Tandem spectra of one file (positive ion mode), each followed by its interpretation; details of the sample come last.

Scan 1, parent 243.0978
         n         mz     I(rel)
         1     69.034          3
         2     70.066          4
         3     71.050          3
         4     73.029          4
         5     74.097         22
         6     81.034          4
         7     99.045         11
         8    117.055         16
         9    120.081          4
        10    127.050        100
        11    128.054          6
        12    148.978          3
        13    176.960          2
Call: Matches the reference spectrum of Thymidine. Formula C10H14N2O5, ion [M+H]+, structure C1C(O)C(CO)OC1n1cc(C)c(=O)[nH]c1=O. Compound class: Pyrimidine nucleosides. Eluted at 408 s.

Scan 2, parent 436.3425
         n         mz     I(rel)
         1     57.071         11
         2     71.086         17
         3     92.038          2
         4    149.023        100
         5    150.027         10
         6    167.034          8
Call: C26H46NO4+; most likely C26H42O4 as [M+NH4]+. No structure assigned. Likely class: Benzene and substituted derivatives. (p = 0.91). Eluted at 342 s.
Candidates for C26H42O4 [M+NH4]+, with the chance of each: Dinonyl phthalate, CCCCCCCCCOC(=O)c1ccccc1C(=O)OCCCCCCCCC, p=0.11; Octyl decyl phthalate, CCCCCCCCCCOC(=O)c1ccccc1C(=O)OCCCCCCCC, p=0.05; 1-O-heptyl 2-O-undecyl benzene-1,2-dicarboxylate, CCCCCCCCCCCOC(=O)c1ccccc1C(=O)OCCCCCCC, p=0.04; bis(2-ethylheptyl) benzene-1,2-dicarboxylate, CCCCCC(CC)COC(=O)c1ccccc1C(=O)OCC(CC)CCCCC, p=0.03; none of these, p=0.77

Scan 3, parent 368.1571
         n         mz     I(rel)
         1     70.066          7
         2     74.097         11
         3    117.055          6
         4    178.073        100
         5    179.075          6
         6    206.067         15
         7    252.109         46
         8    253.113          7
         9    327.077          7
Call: C15H22N5O6+; most likely C15H21N5O6 as [M+H]+. No structure assigned. Likely class: Purine nucleosides. (p = 0.98). Eluted at 511 s.

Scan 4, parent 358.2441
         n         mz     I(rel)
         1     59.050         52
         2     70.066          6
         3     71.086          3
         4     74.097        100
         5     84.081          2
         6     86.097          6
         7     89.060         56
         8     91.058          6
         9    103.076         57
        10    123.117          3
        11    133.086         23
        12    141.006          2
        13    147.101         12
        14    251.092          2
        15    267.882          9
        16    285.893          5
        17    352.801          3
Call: The ion is C15H36NO8+. Likely class: Organooxygen compounds. (p = 1.00). Eluted at 519 s.

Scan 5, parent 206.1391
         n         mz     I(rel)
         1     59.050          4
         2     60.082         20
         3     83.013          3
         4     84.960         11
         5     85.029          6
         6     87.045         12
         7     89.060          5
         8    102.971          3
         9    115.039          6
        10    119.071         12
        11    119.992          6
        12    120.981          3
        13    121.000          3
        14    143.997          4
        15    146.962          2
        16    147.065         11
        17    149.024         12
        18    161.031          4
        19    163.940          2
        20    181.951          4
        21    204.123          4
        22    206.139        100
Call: The ion is C9H20NO4+. (p = 0.99). Eluted at 202 s.

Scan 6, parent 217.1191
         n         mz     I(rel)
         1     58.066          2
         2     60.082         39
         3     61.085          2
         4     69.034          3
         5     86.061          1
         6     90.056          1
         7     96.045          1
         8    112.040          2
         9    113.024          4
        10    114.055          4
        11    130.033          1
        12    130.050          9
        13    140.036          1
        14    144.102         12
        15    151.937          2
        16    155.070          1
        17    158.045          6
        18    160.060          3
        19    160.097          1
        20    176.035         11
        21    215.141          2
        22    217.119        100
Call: The ion is C9H17N2O4+. Likely class: Carboxylic acids and derivatives. (p = 1.00). Eluted at 172 s.

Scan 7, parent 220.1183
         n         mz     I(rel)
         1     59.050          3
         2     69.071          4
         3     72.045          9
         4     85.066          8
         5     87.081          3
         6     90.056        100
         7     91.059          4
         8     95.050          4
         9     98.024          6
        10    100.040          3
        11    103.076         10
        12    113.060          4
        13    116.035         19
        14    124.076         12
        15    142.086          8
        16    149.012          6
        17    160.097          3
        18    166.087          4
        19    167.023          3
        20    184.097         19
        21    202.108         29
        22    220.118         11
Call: [M+H]+ of pantothenic acid (C9H17NO5); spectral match. CC(C)(CO)C(O)C(=O)NCCC(=O)O. Belongs to Organic oxygen compounds > Organooxygen compounds. Eluted at 431 s.

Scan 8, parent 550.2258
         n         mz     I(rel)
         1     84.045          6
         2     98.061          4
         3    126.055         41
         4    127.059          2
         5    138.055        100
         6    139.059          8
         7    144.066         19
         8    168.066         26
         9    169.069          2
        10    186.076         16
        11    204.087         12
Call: The ion is C22H36N3O13+. Likely class: Organooxygen compounds. (p = 1.00). Eluted at 453 s.
Candidates, with the chance of each: (NAG)(NAM)-A, CC(=O)NC1C(OC2C(CO)OC(O)C(NC(C)=O)C2OC(C)C(=O)NC(C)C(=O)O)OC(CO)C(O)C1O as [M+H-H2O]+, p=0.30; (NAG)(anNAM)-A, CC(=O)NC1C(OC2C3COC(O3)C(NC(C)=O)C2OC(C)C(=O)NC(C)C(=O)O)OC(CO)C(O)C1O as [M+H]+, p=0.10; none of these, p=0.60

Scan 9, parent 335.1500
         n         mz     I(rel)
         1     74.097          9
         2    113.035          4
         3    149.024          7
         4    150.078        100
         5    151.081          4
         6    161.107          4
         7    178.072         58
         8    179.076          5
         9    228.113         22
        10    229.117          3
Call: No confident match or formula. Eluted at 509 s.

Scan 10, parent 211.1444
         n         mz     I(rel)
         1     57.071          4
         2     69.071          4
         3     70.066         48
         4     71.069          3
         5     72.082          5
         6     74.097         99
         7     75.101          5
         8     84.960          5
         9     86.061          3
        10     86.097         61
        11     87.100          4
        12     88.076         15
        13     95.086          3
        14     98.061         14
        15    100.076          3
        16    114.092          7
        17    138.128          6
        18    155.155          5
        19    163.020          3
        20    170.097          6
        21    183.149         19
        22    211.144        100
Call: The ion is C11H19N2O2+. Likely class: Carboxylic acids and derivatives. (p = 1.00). Eluted at 107 s.

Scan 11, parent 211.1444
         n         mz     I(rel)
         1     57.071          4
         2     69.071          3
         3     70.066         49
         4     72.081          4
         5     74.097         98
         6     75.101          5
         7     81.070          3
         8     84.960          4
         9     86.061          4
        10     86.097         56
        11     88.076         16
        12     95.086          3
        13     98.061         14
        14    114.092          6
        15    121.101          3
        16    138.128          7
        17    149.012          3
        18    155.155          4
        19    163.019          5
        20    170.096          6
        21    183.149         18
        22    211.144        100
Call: C11H19N2O2+; most likely C11H18N2O2 as [M+H]+. No structure assigned. Likely class: Carboxylic acids and derivatives. (p = 0.99). Eluted at 129 s.
Candidates for C11H18N2O2 [M+H]+, with the chance of each: Cyclo(proline-leucine), CC(C)CC1NC(=O)C2CCCN2C1=O, p=0.17; none of these, p=0.83

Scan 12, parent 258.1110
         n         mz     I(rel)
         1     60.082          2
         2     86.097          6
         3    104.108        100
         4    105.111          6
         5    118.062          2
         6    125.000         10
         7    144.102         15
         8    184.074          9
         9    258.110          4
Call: Glycero-3-phosphocholine, C8H20NO6P, [M+H]+, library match (level 2). SMILES C[N+](C)(C)CCOP(=O)([O-])OCC(O)CO. Compound class: Glycerophospholipids. Eluted at 173 s.

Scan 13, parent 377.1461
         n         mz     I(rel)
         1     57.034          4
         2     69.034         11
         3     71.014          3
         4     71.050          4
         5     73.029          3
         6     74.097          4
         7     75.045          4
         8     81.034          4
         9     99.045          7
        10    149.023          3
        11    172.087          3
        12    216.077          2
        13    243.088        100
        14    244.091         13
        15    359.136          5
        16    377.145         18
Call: Riboflavin, C17H20N4O6, [M+H]+, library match (level 2). SMILES Cc1cc2nc3c(=O)[nH]c(=O)nc-3n(CC(O)C(O)C(O)CO)c2cc1C. Class: Organoheterocyclic compounds > Pteridines and derivatives. Eluted at 503 s.

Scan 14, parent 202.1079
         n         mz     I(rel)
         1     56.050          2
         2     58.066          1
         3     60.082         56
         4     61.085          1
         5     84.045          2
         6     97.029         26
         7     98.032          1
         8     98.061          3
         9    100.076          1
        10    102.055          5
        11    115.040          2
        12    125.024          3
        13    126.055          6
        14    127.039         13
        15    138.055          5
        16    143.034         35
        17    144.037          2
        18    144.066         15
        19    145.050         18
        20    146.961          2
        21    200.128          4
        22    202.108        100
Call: The ion is C9H16NO4+. (p = 0.92). Eluted at 179 s.
Candidates for C9H15NO4 [M+H]+, with the chance of each: [(2R,3R)-2,3-dicarboxycyclopropyl]methyl-trimethylazanium, C[N+](C)(C)CC1C(C(=O)[O-])C1C(=O)O, p=0.16; none of these, p=0.84

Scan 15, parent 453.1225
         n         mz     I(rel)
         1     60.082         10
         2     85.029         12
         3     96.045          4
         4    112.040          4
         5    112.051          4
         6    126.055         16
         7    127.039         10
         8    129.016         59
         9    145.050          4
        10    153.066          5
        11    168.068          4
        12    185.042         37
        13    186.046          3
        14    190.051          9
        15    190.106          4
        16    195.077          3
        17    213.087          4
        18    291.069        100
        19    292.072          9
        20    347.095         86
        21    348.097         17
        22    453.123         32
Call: C15H26NaO14+; most likely C15H26O14 as [M+Na]+. No structure assigned. (p = 0.96). Eluted at 182 s.
Candidates for C15H26O14 [M+Na]+, with the chance of each: A-Mannopyranosyl-(1->2)-a-glucopyran, O=C(O)C(CO)OC1OC(CO)C(O)C(O)C1OC1OC(CO)C(O)C(O)C1O, p=0.06; 2-O-[alpha-glucosyl-(1->6)-glucosyl]-glyceric acid, O=C(O)C(CO)OC1OC(COC2OC(CO)C(O)C(O)C2O)C(O)C(O)C1O, p=0.05; none of these, p=0.89

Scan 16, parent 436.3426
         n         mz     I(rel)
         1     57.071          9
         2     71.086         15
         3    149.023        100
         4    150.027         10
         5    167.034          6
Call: C26H46NO4+; most likely C26H42O4 as [M+NH4]+. No structure assigned. Likely class: Benzene and substituted derivatives. (p = 0.94). Eluted at 376 s.

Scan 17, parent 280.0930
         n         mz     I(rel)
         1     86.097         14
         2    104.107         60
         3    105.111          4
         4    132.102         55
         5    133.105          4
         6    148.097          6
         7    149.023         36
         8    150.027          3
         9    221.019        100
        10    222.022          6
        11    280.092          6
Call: Best structure, with high confidence: Glycero-3-phosphocholine, C[N+](C)(C)CCOP(=O)([O-])OCC(O)CO (C8H20NO6P, [M+Na]+). Likely class: Glycerophospholipids. (p = 0.92). Eluted at 170 s.
Candidates for C8H20NO6P [M+Na]+, with the chance of each: Glycero-3-phosphocholine, C[N+](C)(C)CCOP(=O)([O-])OCC(O)CO, p=0.92; none of these, p=0.08

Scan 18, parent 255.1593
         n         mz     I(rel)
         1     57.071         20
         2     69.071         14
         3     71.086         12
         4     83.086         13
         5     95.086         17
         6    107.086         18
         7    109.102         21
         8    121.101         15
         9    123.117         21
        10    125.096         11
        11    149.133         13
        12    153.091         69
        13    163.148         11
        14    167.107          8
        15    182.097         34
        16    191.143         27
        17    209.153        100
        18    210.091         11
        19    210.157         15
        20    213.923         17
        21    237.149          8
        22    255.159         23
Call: C14H23O4+; most likely C14H22O4 as [M+H]+. No structure assigned. (p = 0.94). Eluted at 103 s.
Candidates for C14H22O4 [M+H]+, with the chance of each: CC(C)C1CC(C2CC(C(C)C)C(=O)O2)OC1=O, p=0.13; CC1CCC2C(CC(=O)O)C1(C(=O)O)CC2(C)C, p=0.06; CC(C)C12CCC(C)(CC1)C(C(=O)O)C2C(=O)O, p=0.04; 1,2-di(propan-2-yl)cyclohex-4-ene-1,2-dicarboxylic acid, CC(C)C1(C(=O)O)CC=CCC1(C(=O)O)C(C)C, p=0.03; none of these, p=0.74

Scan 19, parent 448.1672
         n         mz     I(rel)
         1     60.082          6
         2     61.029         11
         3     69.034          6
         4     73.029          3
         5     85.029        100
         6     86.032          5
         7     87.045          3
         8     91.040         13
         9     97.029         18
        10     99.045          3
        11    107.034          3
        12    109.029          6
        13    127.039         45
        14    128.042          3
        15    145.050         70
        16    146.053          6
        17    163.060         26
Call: C15H30NO14+; most likely C15H26O14 as [M+NH4]+. No structure assigned. (p = 0.99). Eluted at 181 s.
Candidates for C15H26O14 [M+NH4]+, with the chance of each: O=C(O)C(COC1OC(CO)C(O)C(O)C1O)OC1OC(CO)C(O)C(O)C1O, p=0.09; 2-O-[alpha-glucosyl-(1->6)-glucosyl]-glyceric acid, O=C(O)C(CO)OC1OC(COC2OC(CO)C(O)C(O)C2O)C(O)C(O)C1O, p=0.04; none of these, p=0.87

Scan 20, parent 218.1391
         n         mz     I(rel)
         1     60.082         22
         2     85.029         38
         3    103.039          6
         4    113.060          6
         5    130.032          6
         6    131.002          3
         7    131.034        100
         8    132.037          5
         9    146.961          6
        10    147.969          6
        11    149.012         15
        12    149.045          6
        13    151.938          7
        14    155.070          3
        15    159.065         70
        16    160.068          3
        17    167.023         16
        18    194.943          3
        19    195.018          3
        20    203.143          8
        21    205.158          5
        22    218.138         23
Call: The ion is C10H20NO4+. (p = 1.00). Eluted at 325 s.

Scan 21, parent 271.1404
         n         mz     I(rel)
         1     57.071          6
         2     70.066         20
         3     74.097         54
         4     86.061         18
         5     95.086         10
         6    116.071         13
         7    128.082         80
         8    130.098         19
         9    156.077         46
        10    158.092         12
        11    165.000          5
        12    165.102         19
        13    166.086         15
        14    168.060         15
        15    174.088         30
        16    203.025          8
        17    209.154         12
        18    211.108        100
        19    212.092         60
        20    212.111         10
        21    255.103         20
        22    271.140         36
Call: C11H19N4O4+; most likely C11H18N4O4 as [M+H]+. No structure assigned. Likely class: Carboxylic acids and derivatives. (p = 0.96). Eluted at 432 s.
Candidates for C11H18N4O4 [M+H]+, with the chance of each: N=C(N)NCCCC(=O)C(=O)N1CCCC1C(=O)O (in silico), p=0.19; none of these, p=0.81

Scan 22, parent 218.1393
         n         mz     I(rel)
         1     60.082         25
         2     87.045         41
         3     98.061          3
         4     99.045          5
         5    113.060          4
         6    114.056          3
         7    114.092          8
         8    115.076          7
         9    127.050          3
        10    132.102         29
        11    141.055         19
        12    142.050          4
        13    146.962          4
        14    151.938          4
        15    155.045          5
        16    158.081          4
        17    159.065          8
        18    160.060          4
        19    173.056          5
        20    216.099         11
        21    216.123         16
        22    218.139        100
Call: The ion is C10H20NO4+. (p = 1.00). Eluted at 192 s.

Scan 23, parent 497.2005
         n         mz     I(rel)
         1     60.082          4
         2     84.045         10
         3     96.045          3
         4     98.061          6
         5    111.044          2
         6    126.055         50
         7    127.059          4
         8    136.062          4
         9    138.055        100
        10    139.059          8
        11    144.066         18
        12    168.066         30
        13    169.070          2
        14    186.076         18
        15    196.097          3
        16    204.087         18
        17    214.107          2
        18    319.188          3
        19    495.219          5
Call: Level 2: (NAG)(NAM)-None | C19H32N2O13 | [M+H]+ | CC(=O)NC1C(OC2C(CO)OC(O)C(NC(C)=O)C2OC(C)C(=O)O)OC(CO)C(O)C1O. Class: Organic oxygen compounds / Organooxygen compounds. Eluted at 211 s.

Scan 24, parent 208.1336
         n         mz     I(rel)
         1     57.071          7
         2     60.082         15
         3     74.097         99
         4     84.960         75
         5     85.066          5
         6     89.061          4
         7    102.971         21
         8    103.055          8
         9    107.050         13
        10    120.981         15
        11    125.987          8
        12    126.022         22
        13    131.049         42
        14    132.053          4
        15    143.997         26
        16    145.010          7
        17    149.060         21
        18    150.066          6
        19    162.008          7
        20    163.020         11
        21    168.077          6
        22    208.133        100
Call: The ion is C12H18NO2+. (p = 0.97). Eluted at 447 s.

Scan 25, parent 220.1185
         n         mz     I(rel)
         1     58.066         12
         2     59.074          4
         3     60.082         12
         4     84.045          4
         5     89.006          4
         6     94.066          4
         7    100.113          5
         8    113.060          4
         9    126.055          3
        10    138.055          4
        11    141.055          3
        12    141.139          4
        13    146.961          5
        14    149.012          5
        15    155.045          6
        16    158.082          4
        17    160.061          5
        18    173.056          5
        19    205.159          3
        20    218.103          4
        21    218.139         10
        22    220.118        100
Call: The ion is C9H18NO5+. (p = 0.98). Eluted at 188 s.

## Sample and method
Species: Theonella swinhoei
Mass spectrometer: Q Exactive
Strain: yellow chemotype
Material: whole sponge
Dataset: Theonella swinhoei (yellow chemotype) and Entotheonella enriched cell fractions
